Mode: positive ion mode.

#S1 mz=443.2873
up to 25%: 120.0812 [C8H10N+] / 206.1178 [C12H16NO2+]
over 25%: 70.0659 [C4H8N+] / 72.0815 [C4H10N+] / 84.0813 [C5H10N+] / 86.0970 [C5H12N+] / 116.0706 [C5H10NO2+] / 187.1441 [C9H19N2O2+] / 215.1388 [C10H19N2O3+] / 229.1549 [C11H21N2O3+]
-> Likely formula C21H38N4O6 ([M+H]+, ion C21H39N4O6+). tR 173 s.
Structure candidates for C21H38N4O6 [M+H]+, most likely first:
  CCC(C)C(NC(=O)C(N)C(C)O)C(=O)NC(C(=O)N1CCCC1C(=O)O)C(C)CC (in silico) (0.07)
  CCC(C)C(NC(=O)C(N)C(C)O)C(=O)NC(CC(C)C)C(=O)N1CCCC1C(=O)O (in silico) (0.04)
  none of these (0.89)

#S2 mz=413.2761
up to 25%: 72.0813 [C4H10N+] / 110.0716 [C5H8N3+] / 116.0708 [C5H10NO2+] / 120.0807 [C8H10N+] / 130.0864 [C6H12NO2+] / 157.1336 [C8H17N2O+]
over 25%: 70.0658 [C4H8N+] / 84.0813 [C5H10N+] / 86.0970 [C5H12N+] / 229.1548 [C11H21N2O3+]
-> Likely formula C20H36N4O5 ([M+H]+, ion C20H37N4O5+). Class: Polypeptides. tR 181 s.

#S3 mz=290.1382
up to 25%: 70.0658 / 84.0813 / 86.0971 [C5H12N+] / 97.0651 [C6H9O+] / 125.0596 [C7H9O2+] / 130.0863 / 290.1398 [C16H20NO4+ precursor]
over 25%: 120.0810 [C8H10N+] / 166.0866 [C9H12NO2+] / 244.1328 [C15H18NO2+]
-> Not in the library, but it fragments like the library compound (CCCC=CC(=O)NC(Cc1ccccc1)C(=O)O) offset by +27.9949 = +CO. Ion C16H20NO4+, neutral C16H19NO4. The formula is firmer than the structure. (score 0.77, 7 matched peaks). tR 94 s.

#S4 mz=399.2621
up to 25%: 72.0815 [C4H10N+] / 116.0710 [C5H10NO2+] / 120.0809 [C8H10N+] / 207.1492 [C12H19N2O+]
over 25%: 70.0658 [C4H8N+] / 84.0813 [C5H10N+] / 86.0970 [C5H12N+] / 143.1180 [C7H15N2O+] / 188.0689 / 229.1548 [C11H21N2O3+]
-> Likely formula C19H34N4O5 ([M+H]+, ion C19H35N4O5+). tR 183 s.
Structure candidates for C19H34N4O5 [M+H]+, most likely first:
  CCC(C)C(NC(=O)CN)C(=O)NC(C(=O)N1CCCC1C(=O)O)C(C)CC (in silico) (0.07)
  CCC(C)C(NC(=O)CN)C(=O)NC(CC(C)C)C(=O)N1CCCC1C(=O)O (in silico) (0.06)
  none of these (0.87)

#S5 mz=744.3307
up to 25%: 70.0658 [C4H8N+] / 72.0815 [C4H10N+] / 86.0607 [C4H8NO+] / 86.0970 [C5H12N+] / 155.0815 [C7H11N2O2+] / 272.0967 [C10H12F2N5O2+] / 744.3315 [C39H44F2N7O6+ precursor]
over 25%: 127.0872 [C6H11N2O+] / 199.1076 [C9H15N2O3+] / 200.0736
-> Level 4: C39H43F2N7O6 | [M+H]+. tR 182 s.

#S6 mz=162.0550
up to 25%: 56.0503 / 84.0813 / 113.0709 / 134.0602 [C8H8NO+] / 134.0961 / 135.0436 [C8H7O2+] / 139.9823 / 144.0443 [C9H6NO+] / 144.1017
over 25%: 162.0548 [C9H8NO2+ precursor]
-> Composition C9H8NO2+; not identified further. tR 38 s.

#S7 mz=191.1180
up to 25%: 84.0812 [C5H10N+] / 132.0807 [C9H10N+] / 146.0604 [C9H8NO+] / 146.0969 [C10H12N+] / 147.0653 / 148.0766 [C9H10NO+] / 149.1069 [C9H13N2+]
over 25%: 120.0810 [C8H10N+] / 148.0661 / 191.1177 [C11H15N2O+ precursor]
-> Likely formula C11H14N2O ([M+H]+, ion C11H15N2O+). tR 52 s.
Structure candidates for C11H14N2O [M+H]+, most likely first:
  N-(4-methylphenyl)azetidine-2-carboxamide, Cc1ccc(NC(=O)C2CCN2)cc1 (0.14)
  none of these (0.86)

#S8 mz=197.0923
up to 25%: 70.0657 [C4H8N+] / 84.0813 [C5H10N+] / 153.1021 [C8H13N2O+] / 167.0815 [C8H11N2O2+]
over 25%: 84.0448 [C4H6NO+] / 86.0970 / 89.0423 / 134.0966 / 179.0815 [C9H11N2O2+] / 197.0915 [C9H13N2O3+ precursor]
-> Ion formula probably C9H13N2O3+. tR 44 s.

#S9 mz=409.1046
over 25%: 70.0657 [C4H8N+] / 72.0815 [C4H10N+] / 84.0813 [C5H10N+] / 86.0969 [C5H12N+] / 120.0808 [C8H10N+] / 136.0757 [C8H10NO+] / 250.1187 [C15H19FS+•] / 251.1393 [C13H19N2O3+] / 391.0935 [C19H20FN2O2S2+] / 409.1040 [C19H22FN2O3S2+ precursor]
-> Ion C19H22FN2O3S2+; neutral C19H21FN2O3S2, RDBE 10; structure open. tR 143 s.

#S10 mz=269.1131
up to 25%: 86.0970 [C5H12N+] / 110.0714 / 120.0810 [C8H10N+] / 206.1013 / 269.1102
over 25%: 84.0815 [C5H10N+] / 134.0964 [C9H12N+] / 161.1074 [C10H13N2+] / 178.0863 [C10H12NO2+] / 205.0971 [C11H13N2O2+]
-> Likely formula C12H16N2O5 ([M+H]+, ion C12H17N2O5+). tR 109 s.
Structure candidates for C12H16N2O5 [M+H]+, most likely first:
  NC(CCCCn1c(C=O)ccc1C(=O)O)C(=O)O (in silico) (0.18)
  none of these (0.82)

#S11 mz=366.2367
up to 25%: 84.0814 [C5H10N+] / 120.0810 [C8H10N+] / 229.1538 [C9H22N2NaO3+]
over 25%: 70.0658 [C4H8N+] / 86.0970 [C5H12N+] / 110.0715 [C5H8N3+] / 138.0549 [C7H8NO2+] / 173.1284 [C8H17N2O2+] / 253.1519 [C11H22N2NaO3+] / 366.2370 [C17H33N3NaO4+ precursor]
-> Likely formula C17H33N3O4 ([M+Na]+, ion C17H33N3NaO4+). tR 173 s.

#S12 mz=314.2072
up to 25%: 70.0658 [C4H8N+] / 72.0815 [C4H10N+] / 84.0562 [C3H6N3+] / 84.0813 [C5H10N+] / 86.0969 [C5H12N+] / 97.0651 [C6H9O+] / 125.0601 [C7H9O2+] / 186.0913 [C12H12NO+]
over 25%: 172.1078 [C7H14N3O2+] / 314.2070 [C15H28N3O4+ precursor]
-> Composition C15H28N3O4+; not identified further. Another ion of the same compound would help confirm this. tR 167 s.

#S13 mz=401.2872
up to 25%: 116.0708 [C5H10NO2+] / 129.1022 [C6H13N2O+] / 130.0866 [C6H12NO2+] / 199.1806 [C11H23N2O+]
over 25%: 70.0658 [C4H8N+] / 72.0814 [C4H10N+] / 84.0813 [C5H10N+] / 86.0970 [C5H12N+] / 175.1190 [C6H15N4O2+] / 401.2871 [C18H37N6O4+ precursor]
-> [M+H]+ of C18H36N6O4. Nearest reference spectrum leucylisoleucylarginine, CCC(C)C(NC(=O)C(N)CC(C)C)C(=O)NC(CCCN=C(N)N)C(=O)O; the fit is partial, so an isomer is as likely. tR 29 s.

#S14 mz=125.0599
up to 25%: 67.0549 [C5H7+] / 81.0704 [C6H9+] / 84.9602 / 95.0496 [C6H7O+] / 98.0685
over 25%: 69.0706 [C5H9+] / 79.0548 [C6H7+] / 97.0652 [C6H9O+] / 125.0598 [C7H9O2+ precursor]
-> Composition C7H9O2+; not identified further. tR 31 s.

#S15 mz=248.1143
up to 25%: 70.0659 [C4H8N+] / 84.0814 [C5H10N+] / 86.0970 / 104.0532 / 116.0708 [C5H10NO2+] / 132.1024 / 201.1232 / 230.1035 [C11H12N5O+] / 231.1122 [C11H13N5O+•]
over 25%: 248.1140 [C11H14N5O2+ precursor]
-> Level 4: C11H13N5O2 | [M+H]+. tR 43 s.

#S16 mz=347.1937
up to 25%: 74.0607 [C3H8NO+]
over 25%: 70.0658 [C4H8N+] / 72.0814 [C4H10N+] / 84.0813 [C5H10N+] / 86.0970 [C5H12N+] / 129.1022 [C6H13N2O+] / 130.0864 [C6H12NO2+] / 147.1128 [C6H15N2O2+] / 173.1285 [C8H17N2O2+] / 187.1441 [C9H19N2O2+]
-> Likely formula C14H26N4O6 ([M+H]+, ion C14H27N4O6+). Class: Polypeptides. tR 26 s.

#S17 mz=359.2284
up to 25%: 70.0658 [C4H8N+] / 118.0866 [C5H12NO2+] / 129.1019 [C6H13N2O+] / 130.0863 [C6H12NO2+] / 185.1645 [C10H21N2O+] / 197.1284 [C10H17N2O2+]
over 25%: 72.0814 [C4H10N+] / 84.0812 [C5H10N+] / 86.0969 [C5H12N+] / 196.1446 [C10H18N3O+]
-> Likely formula C16H30N4O5 ([M+H]+, ion C16H31N4O5+). tR 92 s.
Structure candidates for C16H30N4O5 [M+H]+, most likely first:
  Gln-Leu-Val, CC(C)CC(NC(=O)C(N)CCC(N)=O)C(=O)NC(C(=O)O)C(C)C (0.12)
  Gln-Ile-Val, CCC(C)C(NC(=O)C(N)CCC(N)=O)C(=O)NC(C(=O)O)C(C)C (0.08)
  none of these (0.80)

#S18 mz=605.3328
up to 25%: 72.0814 [C4H10N+] / 120.0808 [C8H10N+] / 215.1388 [C10H19N2O3+] / 236.1123 / 349.1971
over 25%: 70.0658 [C4H8N+] / 86.0970 [C5H12N+] / 147.0761 [C5H11N2O3+] / 187.1439 [C9H19N2O2+] / 244.1289 [C10H18N3O4+]
-> Likely formula C29H44N6O8 ([M+H]+, ion C29H45N6O8+). tR 171 s.

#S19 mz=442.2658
up to 25%: 129.1024 [C6H13N2O+] / 130.0863 [C6H12NO2+] / 136.0759 [C8H10NO+] / 231.0647 [C13H11O4+]
over 25%: 70.0658 [C4H8N+] / 72.0814 [C4H10N+] / 84.0812 [C5H10N+] / 86.0970 [C5H12N+] / 187.1077 [C8H15N2O3+] / 215.1392 [C10H19N2O3+]
-> Likely formula C20H35N5O6 ([M+H]+, ion C20H36N5O6+). tR 124 s.
Structure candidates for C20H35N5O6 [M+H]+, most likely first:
  CC(NC(=O)C1CCCN1C(=O)C(NC(=O)C(NC(=O)CN)C(C)C)C(C)C)C(=O)O (in silico) (0.07)
  CC(NC(=O)C1CCCN1C(=O)C(NC(=O)CNC(=O)C(N)C(C)C)C(C)C)C(=O)O (in silico) (0.04)
  none of these (0.89)

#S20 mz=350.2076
up to 25%: 69.0706 [C5H9+] / 72.0816 [C4H10N+] / 120.0808 [C8H10N+] / 148.1115 [C10H14N+] / 167.0338 [C8H7O4+]
over 25%: 70.0657 [C4H8N+] / 84.0813 [C5H10N+] / 86.0970 [C5H12N+] / 190.1222 [C12H16NO+] / 304.2011 [C17H26N3O2+]
-> Composition C18H28N3O4+; not identified further. tR 194 s.

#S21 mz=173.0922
up to 25%: 72.0815 [C4H10N+]
over 25%: 70.0658 [C4H8N+] / 74.0607 [C3H8NO+] / 84.0814 [C5H10N+] / 86.0970 [C5H12N+] / 100.0761 [C5H10NO+] / 101.0715 [C4H9N2O+] / 110.0605 [C6H8NO+] / 128.1071 / 145.0972 [C6H13N2O2+]
-> Composition C7H13N2O3+; not identified further. tR 53 s.

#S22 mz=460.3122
over 25%: 72.0814 [C4H10N+] / 84.0813 [C5H10N+] / 86.0970 [C5H12N+] / 129.1022 [C6H13N2O+] / 130.0864 [C6H12NO2+] / 147.1127 [C6H15N2O2+] / 183.1132 [C9H15N2O2+] / 201.1233 [C9H17N2O3+] / 260.1965 [C12H26N3O3+] / 460.3148 [C21H42N5O6+ precursor]
-> Likely formula C21H41N5O6 ([M+H]+, ion C21H42N5O6+). tR 34 s.
Structure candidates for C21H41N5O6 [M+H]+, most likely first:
  CC(C)CC(N)C(=O)NC(C(=O)NC(C(=O)NC(CCCCN)C(=O)O)C(C)C)C(C)O (in silico) (0.06)
  CC(C)CC(NC(=O)C(NC(=O)C(N)C(C)C)C(C)O)C(=O)NC(CCCCN)C(=O)O (in silico) (0.04)
  none of these (0.90)

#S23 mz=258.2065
up to 25%: 70.0658 [C4H8N+] / 222.1850 [C14H24NO+] / 241.1987
over 25%: 240.1956 [C14H26NO2+] / 258.2062 [C14H28NO3+ precursor]
-> Likely formula C14H27NO3 ([M+H]+, ion C14H28NO3+). tR 158 s.
Structure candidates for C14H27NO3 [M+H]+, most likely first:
  CC1NC(CCCCCCCC(=O)O)CCC1O (0.21)
  none of these (0.79)

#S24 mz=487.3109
up to 25%: 70.0658 [C4H8N+] / 72.0814 [C4H10N+] / 84.0450 [C4H6NO+] / 84.0814 [C5H10N+] / 197.1283 [C10H17N2O2+] / 199.1804 [C11H23N2O+] / 215.1393 [C10H19N2O3+] / 227.1756 [C12H23N2O2+]
over 25%: 86.0970 [C5H12N+] / 243.1339 [C11H19N2O4+]
-> Likely formula C23H42N4O7 ([M+H]+, ion C23H43N4O7+). tR 197 s.

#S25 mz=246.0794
up to 25%: 72.0814 [C4H10N+] / 84.0813 [C5H10N+] / 97.0652 [C6H9O+] / 129.1022 / 130.0863 [C6H12NO2+] / 147.1127 / 200.0739 [C9H14NO2S+] / 200.1279 / 246.0791 [C10H16NO4S+ precursor]
over 25%: 125.0598 [C7H9O2+]
-> Likely formula C10H15NO4S ([M+H]+, ion C10H16NO4S+). tR 28 s.

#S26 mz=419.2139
up to 25%: 60.0452 [C2H6NO+] / 70.0658 [C4H8N+] / 130.0862 [C6H12NO2+] / 173.1287 [C8H17N2O2+] / 189.0869 [C7H13N2O4+] / 203.1394 [C9H19N2O3+]
over 25%: 72.0816 [C4H10N+] / 84.0813 [C5H10N+] / 86.0970 [C5H12N+] / 217.0818 [C8H13N2O5+]
-> Likely formula C17H30N4O8 ([M+H]+, ion C17H31N4O8+). tR 42 s.

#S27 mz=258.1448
up to 25%: 104.1074 [C5H14NO+] / 213.1233 [C10H17N2O3+]
over 25%: 70.0658 [C4H8N+] / 72.0815 [C4H10N+] / 84.0450 [C4H6NO+] / 84.0813 [C5H10N+] / 86.0970 [C5H12N+] / 129.1024 [C6H13N2O+] / 130.0865 [C6H12NO2+] / 258.1455 [C11H20N3O4+ precursor]
-> Ion formula probably C11H20N3O4+. Another ion of the same compound would help confirm this. tR 27 s.

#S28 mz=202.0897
up to 25%: 86.0969 [C5H12N+] / 97.0652 [C6H9O+] / 132.1019 [C6H14NO2+] / 185.0630 [C9H13O2S+]
over 25%: 125.0598 [C7H9O2+]
-> Composition C9H16NO2S+; not identified further. tR 32 s.

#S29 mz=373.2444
up to 25%: 70.0658 [C4H8N+] / 72.0815 [C4H10N+] / 129.1023 [C6H13N2O+] / 132.1020 [C6H14NO2+] / 147.1127 [C6H15N2O2+] / 171.1136 [C8H15N2O2+] / 196.1442 [C10H18N3O+] / 197.1284 [C10H17N2O2+]
over 25%: 84.0814 [C5H10N+] / 86.0970 [C5H12N+]
-> Likely formula C17H32N4O5 ([M+H]+, ion C17H33N4O5+). tR 145 s.

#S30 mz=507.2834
up to 25%: 84.0813 [C5H10N+] / 129.1027 [C6H13N2O+] / 136.0760 [C8H10NO+] / 199.1805 [C11H23N2O+] / 251.1393 [C13H19N2O3+]
over 25%: 70.0659 [C4H8N+] / 72.0815 [C4H10N+] / 86.0970 [C5H12N+] / 120.0811 [C8H10N+] / 295.1646 [C15H23N2O4+]
-> Likely formula C25H38N4O7 ([M+H]+, ion C25H39N4O7+). tR 189 s.

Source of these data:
Organism: Rattus norvegicus
Acquired on: Q Exactive
Sample metadata: method: C18 reverse phase, positive mode, Q Exactive; extract: methanol-water methanol-water (1:1); treatment: prebiotic diet (GOS and polydextrose); latitude and longitude as deposited: 42.06 N, 87.67 W; material: feces; strain: Sprague Dawley; time: time point 1
Project: ONR Primary - Stool and Plasma
